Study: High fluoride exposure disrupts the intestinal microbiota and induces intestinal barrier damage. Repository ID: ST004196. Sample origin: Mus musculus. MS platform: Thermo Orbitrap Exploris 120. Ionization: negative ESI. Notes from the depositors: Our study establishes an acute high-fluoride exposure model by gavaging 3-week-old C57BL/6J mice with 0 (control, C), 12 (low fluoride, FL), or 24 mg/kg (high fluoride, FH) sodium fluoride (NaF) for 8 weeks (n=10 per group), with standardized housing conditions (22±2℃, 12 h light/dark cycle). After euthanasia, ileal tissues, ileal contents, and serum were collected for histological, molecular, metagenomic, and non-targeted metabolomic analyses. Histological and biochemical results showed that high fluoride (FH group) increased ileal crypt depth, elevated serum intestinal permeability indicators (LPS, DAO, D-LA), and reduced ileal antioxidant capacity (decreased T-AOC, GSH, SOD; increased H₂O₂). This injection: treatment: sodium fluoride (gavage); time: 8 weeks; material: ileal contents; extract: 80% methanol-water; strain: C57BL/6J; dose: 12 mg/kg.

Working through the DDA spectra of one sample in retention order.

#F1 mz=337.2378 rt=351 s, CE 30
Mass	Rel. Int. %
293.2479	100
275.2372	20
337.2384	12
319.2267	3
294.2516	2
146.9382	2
C20H33O4-; most likely C20H34O4 as [M-H]-. No structure assigned.
Annotated peaks: 275.2372: C19H31O-; 293.2479: C19H33O2-; 337.2384: C20H33O4- (precursor)

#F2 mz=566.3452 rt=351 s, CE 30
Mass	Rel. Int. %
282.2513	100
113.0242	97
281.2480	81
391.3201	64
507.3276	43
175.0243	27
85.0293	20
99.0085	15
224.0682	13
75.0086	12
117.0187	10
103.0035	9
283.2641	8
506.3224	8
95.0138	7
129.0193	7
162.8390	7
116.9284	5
LPC 18:1, C26H52NO7P, [M+HCOO]-; lysophosphatidylcholine by its class-specific fragments.
Annotated peaks: 75.0086: C2H3O3-; 85.0293: C4H5O2-; 95.0138: C5H3O2-; 99.0085: C4H3O3-; 103.0035: C3H3O4-; 113.0242: C5H5O3-; 117.0187: C4H5O4-; 129.0193: C5H5O4-; 175.0243: C6H7O6-; 224.0682: C7H15NO5P-; 281.2480: C18H33O2-; 283.2641: C18H35O2-; 391.3201: C25H43O3-

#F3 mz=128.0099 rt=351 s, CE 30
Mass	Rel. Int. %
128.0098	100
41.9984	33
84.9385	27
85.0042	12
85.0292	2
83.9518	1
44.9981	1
Composition C3H2N3O3-; not identified further.
Annotated peaks: 41.9984: CNO-; 85.0042: C2HN2O2-; 128.0098: C3H2N3O3- (precursor)

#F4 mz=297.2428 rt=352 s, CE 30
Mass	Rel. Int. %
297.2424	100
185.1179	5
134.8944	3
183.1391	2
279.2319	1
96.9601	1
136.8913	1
Composition C18H33O3-; not identified further.
Annotated peaks: 183.1391: C11H19O2-; 185.1179: C10H17O3-; 279.2319: C18H31O2-; 297.2424: C18H33O3- (precursor)

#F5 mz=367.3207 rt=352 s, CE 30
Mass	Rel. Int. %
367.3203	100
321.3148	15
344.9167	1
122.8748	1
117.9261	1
Composition C23H43O3-; not identified further.
Annotated peaks: 321.3148: C22H41O-; 367.3203: C23H43O3- (precursor)

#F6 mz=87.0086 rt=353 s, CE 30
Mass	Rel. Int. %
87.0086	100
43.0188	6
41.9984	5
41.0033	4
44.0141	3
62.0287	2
Composition C3H3O3-; not identified further.
Annotated peaks: 41.0033: C2HO-; 43.0188: C2H3O-; 87.0086: C3H3O3- (precursor)

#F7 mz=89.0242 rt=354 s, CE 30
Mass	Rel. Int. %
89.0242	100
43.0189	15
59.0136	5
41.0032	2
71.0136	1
Composition C3H5O3-; not identified further. May be an in-source fragment.
Annotated peaks: 41.0032: C2HO-; 43.0189: C2H3O-; 59.0136: C2H3O2-; 71.0136: C3H3O2-; 89.0242: C3H5O3- (precursor)

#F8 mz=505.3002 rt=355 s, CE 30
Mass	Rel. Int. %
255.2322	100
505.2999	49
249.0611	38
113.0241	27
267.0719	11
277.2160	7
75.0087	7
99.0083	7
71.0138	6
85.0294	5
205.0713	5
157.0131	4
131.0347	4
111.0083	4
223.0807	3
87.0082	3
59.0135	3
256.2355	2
Composition C25H45O10-; not identified further. Class: Fatty Acyls.
Annotated peaks: 71.0138: C3H3O2-; 75.0087: C2H3O3-; 85.0294: C4H5O2-; 99.0083: C4H3O3-; 113.0241: C5H5O3-; 131.0347: C5H7O4-; 157.0131: C6H5O5-; 205.0713: C8H13O6-; 249.0611: C9H13O8-; 255.2322: C16H31O2-; 267.0719: C9H15O9-; 277.2160: C18H29O2-; 505.2999: C25H45O10- (precursor)

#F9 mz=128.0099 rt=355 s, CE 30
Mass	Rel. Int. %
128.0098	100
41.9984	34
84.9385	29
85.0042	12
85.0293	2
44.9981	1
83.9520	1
Composition C3H2N3O3-; not identified further.
Annotated peaks: 41.9984: CNO-; 85.0042: C2HN2O2-; 128.0098: C3H2N3O3- (precursor)

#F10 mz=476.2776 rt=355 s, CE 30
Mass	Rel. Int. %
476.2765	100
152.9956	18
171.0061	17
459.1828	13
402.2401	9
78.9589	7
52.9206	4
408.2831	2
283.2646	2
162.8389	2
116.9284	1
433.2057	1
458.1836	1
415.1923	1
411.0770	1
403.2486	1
Composition C23H43NO7P-; not identified further. Class: Glycerophospholipids.
Annotated peaks: 78.9589: O3P-; 152.9956: C3H6O5P-; 171.0061: C3H8O6P-; 402.2401: C20H37NO5P-; 476.2765: C23H43NO7P- (precursor)

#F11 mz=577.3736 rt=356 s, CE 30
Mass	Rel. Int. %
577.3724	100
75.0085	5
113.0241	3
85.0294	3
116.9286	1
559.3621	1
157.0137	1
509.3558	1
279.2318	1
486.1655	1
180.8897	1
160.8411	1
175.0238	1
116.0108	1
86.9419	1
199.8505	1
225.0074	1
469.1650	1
C33H53O8-; most likely C33H54O8 as [M-H]-. No structure assigned. Class: Steroids and steroid derivatives.
Ranked candidates for C33H54O8 [M-H]-: CC(C)CC(=O)CC(C)C1CCC2C3CCC4CC(OC5OC(C(=O)O)C(O)C(O)C5O)CCC4(C)C3CCC12C (5%); CC(CCCC(C)(C)O)C1CCC2C3CC=C4CC(OC5OC(C(=O)O)C(O)C(O)C5O)CCC4(C)C3CCC12C (in silico) (5%); other (90%)
Annotated peaks: 75.0085: C2H3O3-; 85.0294: C4H5O2-; 113.0241: C5H5O3-; 157.0137: C6H5O5-; 175.0238: C6H7O6-; 279.2318: C18H31O2-; 559.3621: C33H51O7-; 577.3724: C33H53O8- (precursor)

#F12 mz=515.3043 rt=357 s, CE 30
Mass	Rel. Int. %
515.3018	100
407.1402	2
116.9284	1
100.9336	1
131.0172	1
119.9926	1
Unassigned.
